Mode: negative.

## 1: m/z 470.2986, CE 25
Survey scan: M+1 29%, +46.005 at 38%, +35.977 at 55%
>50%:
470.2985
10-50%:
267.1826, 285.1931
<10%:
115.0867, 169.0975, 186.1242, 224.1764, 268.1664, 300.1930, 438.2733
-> Likely formula C22H41N5O6 ([M-H]-, ion C22H40N5O6-). Class: Polypeptides. Observed at 1.0 min.
Fragment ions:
  470.2985 C22H40N5O6- precursor
  300.1930 C14H26N3O4-
  285.1931 C13H25N4O3-
  268.1664 C13H22N3O3-
  267.1826 C13H23N4O2-
  224.1764 C12H22N3O-
  186.1242 C8H16N3O2-
  169.0975 C8H13N2O2-
  115.0867 C5H11N2O-

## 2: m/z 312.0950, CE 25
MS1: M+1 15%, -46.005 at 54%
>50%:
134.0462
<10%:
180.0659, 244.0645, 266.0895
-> Ion formula C11H14N5O6-; adduct and structure open. Class: Purine nucleosides. Observed at 1.1 min.
Fragment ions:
  266.0895 C10H12N5O4- loss of CH2O2
  180.0659 C9H10NO3-

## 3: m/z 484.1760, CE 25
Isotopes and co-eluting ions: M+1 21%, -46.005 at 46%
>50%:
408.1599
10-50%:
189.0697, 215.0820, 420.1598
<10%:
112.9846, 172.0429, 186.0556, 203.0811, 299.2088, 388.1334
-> Ion formula C21H30N3O8S-; adduct and structure open. Class: Polypeptides. Observed at 1.1 min.
Fragment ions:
  420.1598 C20H26N3O5S- loss of CH2O2 + H2O
  408.1599 C19H26N3O5S- loss of C2H4O3
  388.1334 C19H22N3O4S- loss of C2H8O4
  215.0820 C12H11N2O2-
  189.0697 C7H13N2O2S-

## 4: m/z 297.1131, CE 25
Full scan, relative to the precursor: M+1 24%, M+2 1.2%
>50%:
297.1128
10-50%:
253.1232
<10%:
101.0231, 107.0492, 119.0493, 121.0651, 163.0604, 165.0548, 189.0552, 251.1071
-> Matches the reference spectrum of Enterolactone. Formula C18H18O4, ion [M-H]-, structure O=C1OCC(Cc2cccc(O)c2)C1Cc1cccc(O)c1. Compound class: Lignans, neolignans and related compounds > Furanoid lignans. Observed at 1.1 min.
Fragment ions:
  297.1128 C18H17O4- precursor
  253.1232 C17H17O2- loss of CO2
  251.1071 C17H15O2- loss of CH2O2
  189.0552 C11H9O3-
  165.0548 C9H9O3-
  121.0651 C8H9O-
  119.0493 C8H7O-
  107.0492 C7H7O- (*Cc1cccc(O)c1)

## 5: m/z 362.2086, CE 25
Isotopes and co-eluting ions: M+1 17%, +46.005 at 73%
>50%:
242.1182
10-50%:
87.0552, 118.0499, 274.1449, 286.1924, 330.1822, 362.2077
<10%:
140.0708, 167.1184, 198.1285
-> Ion formula C19H28N3O4-; adduct and structure open. Class: Polypeptides. Observed at 1.1 min.
Fragment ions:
  362.2077 C19H28N3O4- precursor
  330.1822 C18H24N3O3- loss of CH4O
  286.1924 C17H24N3O- loss of C2H4O3
  274.1449 C16H20NO3- loss of C3H8N2O
  242.1182 C15H16NO2-
  140.0708 C7H10NO2-
  118.0499 C4H8NO3-

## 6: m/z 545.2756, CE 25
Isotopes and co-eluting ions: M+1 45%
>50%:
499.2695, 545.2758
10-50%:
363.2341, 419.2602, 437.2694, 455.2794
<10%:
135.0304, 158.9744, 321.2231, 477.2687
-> Ion formula C30H41O9-; adduct and structure open. Observed at 1.1 min.
Fragment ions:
  545.2758 C30H41O9- precursor
  499.2695 C29H39O7- loss of CH2O2
  455.2794 C28H39O5- loss of C2H2O4
  437.2694 C28H37O4-
  135.0304 C4H7O5-

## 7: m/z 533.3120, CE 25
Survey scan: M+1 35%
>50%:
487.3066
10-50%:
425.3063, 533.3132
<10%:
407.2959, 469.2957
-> Ion formula C30H45O8-; adduct and structure open. Observed at 1.1 min.
Fragment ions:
  533.3132 C30H45O8- precursor
  487.3066 C29H43O6- loss of CH2O2
  425.3063 C28H41O3-
  407.2959 C28H39O2-

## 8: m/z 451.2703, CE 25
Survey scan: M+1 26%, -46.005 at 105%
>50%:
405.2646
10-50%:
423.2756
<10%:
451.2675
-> Ion formula C25H39O7-; adduct and structure open. Observed at 1.2 min.
Fragment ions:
  451.2675 C25H39O7- precursor
  423.2756 C24H39O6- loss of CO
  405.2646 C24H37O5- loss of CH2O2

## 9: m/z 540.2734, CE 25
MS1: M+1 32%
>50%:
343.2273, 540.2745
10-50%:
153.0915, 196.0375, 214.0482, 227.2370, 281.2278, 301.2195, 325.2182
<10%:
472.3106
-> [M-H]- of LPE 22:6;O, C27H44NO8P. Observed at 1.2 min.
Fragment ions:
  540.2745 C27H43NO8P- precursor
  343.2273 C22H31O3-
  281.2278 C21H29-
  227.2370 C15H31O-
  214.0482 C5H13NO6P-
  196.0375 C5H11NO5P-
  153.0915 C9H13O2-

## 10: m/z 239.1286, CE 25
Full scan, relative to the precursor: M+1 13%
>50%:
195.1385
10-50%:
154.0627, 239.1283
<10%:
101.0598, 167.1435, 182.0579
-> Likely formula C13H20O4 ([M-H]-, ion C13H19O4-). Observed at 1.2 min.
Fragment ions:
  239.1283 C13H19O4- precursor
  195.1385 C12H19O2- loss of CO2
  167.1435 C11H19O- loss of C2O3
  154.0627 C8H10O3-•
  101.0598 C5H9O2-
Chance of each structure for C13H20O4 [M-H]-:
  CC(C)CC(=O)C1=C(O)C(CC(C)C)OC1=O, p=0.07
  CC(C)(C)C(=O)C1(O)OC(=O)C=C1C(C)(C)C (in silico), p=0.07
  other, p=0.86

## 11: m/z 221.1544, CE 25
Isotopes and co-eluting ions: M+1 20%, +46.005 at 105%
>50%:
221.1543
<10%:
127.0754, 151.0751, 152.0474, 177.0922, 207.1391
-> Ion formula C14H21O2-; adduct and structure open. May be an in-source fragment. Observed at 1.2 min.
Fragment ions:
  221.1543 C14H21O2- precursor
  207.1391 C13H19O2- loss of CH2
  177.0922 C11H13O2- loss of C3H8
  127.0754 C7H11O2- loss of C7H10

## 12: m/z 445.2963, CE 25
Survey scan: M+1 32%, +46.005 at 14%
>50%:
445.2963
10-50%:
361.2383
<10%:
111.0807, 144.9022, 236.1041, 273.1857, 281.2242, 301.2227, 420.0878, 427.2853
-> Ion formula C27H41O5-; adduct and structure open. Observed at 1.3 min.
Fragment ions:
  445.2963 C27H41O5- precursor
  427.2853 C27H39O4- loss of H2O
  361.2383 C22H33O4- loss of C5H8O
  273.1857 C18H25O2-
  111.0807 C7H11O-
Chance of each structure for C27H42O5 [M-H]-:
  CC(C)=CC(O)C(O)C(C)=CCCC(C)(O)CCCC1(C)CCc2cc(O)cc(C)c2O1, p=0.11
  other, p=0.89

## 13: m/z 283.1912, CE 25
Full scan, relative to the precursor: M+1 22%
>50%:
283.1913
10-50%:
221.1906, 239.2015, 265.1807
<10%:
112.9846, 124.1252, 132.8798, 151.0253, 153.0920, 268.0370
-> Likely formula C16H28O4 ([M-H]-, ion C16H27O4-). Observed at 1.3 min.
Fragment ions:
  283.1913 C16H27O4- precursor
  265.1807 C16H25O3- loss of H2O
  239.2015 C15H27O2- loss of CO2
  221.1906 C15H25O- loss of CH2O3
  153.0920 C9H13O2-

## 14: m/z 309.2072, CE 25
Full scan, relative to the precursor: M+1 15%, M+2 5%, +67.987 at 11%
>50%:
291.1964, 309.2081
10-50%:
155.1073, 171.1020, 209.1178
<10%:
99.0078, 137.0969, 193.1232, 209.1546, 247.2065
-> Ion formula C18H29O4-; adduct and structure open. Class: Fatty Acyls. Observed at 1.3 min.
Fragment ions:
  309.2081 C18H29O4- precursor
  291.1964 C18H27O3- loss of H2O
  247.2065 C17H27O- loss of CH2O3
  209.1546 C13H21O2-
  209.1178 C12H17O3-
  193.1232 C12H17O2-
  171.1020 C9H15O3-
  155.1073 C9H15O2-
  137.0969 C9H13O-
  99.0078 C4H3O3-

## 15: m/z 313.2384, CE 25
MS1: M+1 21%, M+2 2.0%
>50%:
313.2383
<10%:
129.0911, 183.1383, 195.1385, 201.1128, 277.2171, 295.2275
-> FA 18:1;O2, C18H34O4, [M-H]- (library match). (fatty acid). Observed at 1.4 min.
Fragment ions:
  313.2383 C18H33O4- precursor
  295.2275 C18H31O3- loss of H2O
  277.2171 C18H29O2- loss of 2 H2O
  201.1128 C10H17O4-
  195.1385 C12H19O2-
  183.1383 C11H19O2-
  129.0911 C7H13O2-

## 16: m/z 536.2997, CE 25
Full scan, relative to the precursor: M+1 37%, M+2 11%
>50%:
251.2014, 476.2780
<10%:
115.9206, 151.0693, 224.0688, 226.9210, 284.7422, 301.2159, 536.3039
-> Level 3: LPC 16:2 | C24H46NO7P | [M+HCOO]-. The chain is known only by its carbons and double bonds. Observed at 1.4 min.
Fragment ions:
  536.3039 C25H47NO9P- precursor
  476.2780 C23H43NO7P- loss of C2H4O2
  251.2014 C16H27O2-
  224.0688 C7H15NO5P-

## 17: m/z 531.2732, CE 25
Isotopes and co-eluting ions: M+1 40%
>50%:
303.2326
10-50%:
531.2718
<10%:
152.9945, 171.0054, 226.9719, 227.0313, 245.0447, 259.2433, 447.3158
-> Lipid: LPG 20:4 (C26H45O9P, [M-H]-). Double-bond position and branching are not determined. Observed at 1.4 min.
Fragment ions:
  531.2718 C26H44O9P- precursor
  303.2326 C20H31O2-
  259.2433 C19H31-

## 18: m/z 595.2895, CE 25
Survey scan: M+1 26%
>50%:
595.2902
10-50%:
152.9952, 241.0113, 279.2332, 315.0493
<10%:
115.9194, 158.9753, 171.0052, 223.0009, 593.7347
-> Lipid: LPI 18:2 (C27H49O12P, [M-H]-). Double-bond position and branching are not determined. Observed at 1.4 min.
Fragment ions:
  595.2902 C27H48O12P- precursor
  315.0493 C9H16O10P-
  279.2332 C18H31O2-
  241.0113 C6H10O8P-
  223.0009 C6H8O7P-
  171.0052 C3H8O6P-
  152.9952 C3H6O5P-

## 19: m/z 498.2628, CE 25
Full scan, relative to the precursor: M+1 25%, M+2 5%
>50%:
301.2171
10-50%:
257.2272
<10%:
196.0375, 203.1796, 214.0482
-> Level 3: LPE 20:5 | C25H42NO7P | [M-H]-. Observed at 1.4 min.
Fragment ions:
  301.2171 C20H29O2-
  257.2272 C19H29-
  214.0482 C5H13NO6P-

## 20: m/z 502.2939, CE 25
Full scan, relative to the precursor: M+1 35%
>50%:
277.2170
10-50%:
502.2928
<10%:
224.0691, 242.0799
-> Likely formula C25H46NO7P ([M-H]-, ion C25H45NO7P-). Class: Glycerophospholipids. Observed at 1.4 min.
Fragment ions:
  502.2928 C25H45NO7P- precursor
  277.2170 C18H29O2-
Chance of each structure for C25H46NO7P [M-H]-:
  CCC=CCC=CCC=CCCCCCCCC(=O)OCC(O)COP(=O)(O)OCCN(C)C, p=0.43
  other, p=0.57

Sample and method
Sample origin: Mus musculus
Acquired on: Thermo Q Exactive Plus Orbitrap
Preparation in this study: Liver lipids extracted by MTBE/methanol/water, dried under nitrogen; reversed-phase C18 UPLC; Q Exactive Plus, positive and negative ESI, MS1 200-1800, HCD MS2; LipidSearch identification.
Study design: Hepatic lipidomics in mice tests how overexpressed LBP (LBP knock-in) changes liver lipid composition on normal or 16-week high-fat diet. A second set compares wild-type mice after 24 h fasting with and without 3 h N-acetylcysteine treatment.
Genotype: wild type
Method: negative mode, reversed phase C18
Material: liver
Treatment: 24 h fasting, no NAC
Study: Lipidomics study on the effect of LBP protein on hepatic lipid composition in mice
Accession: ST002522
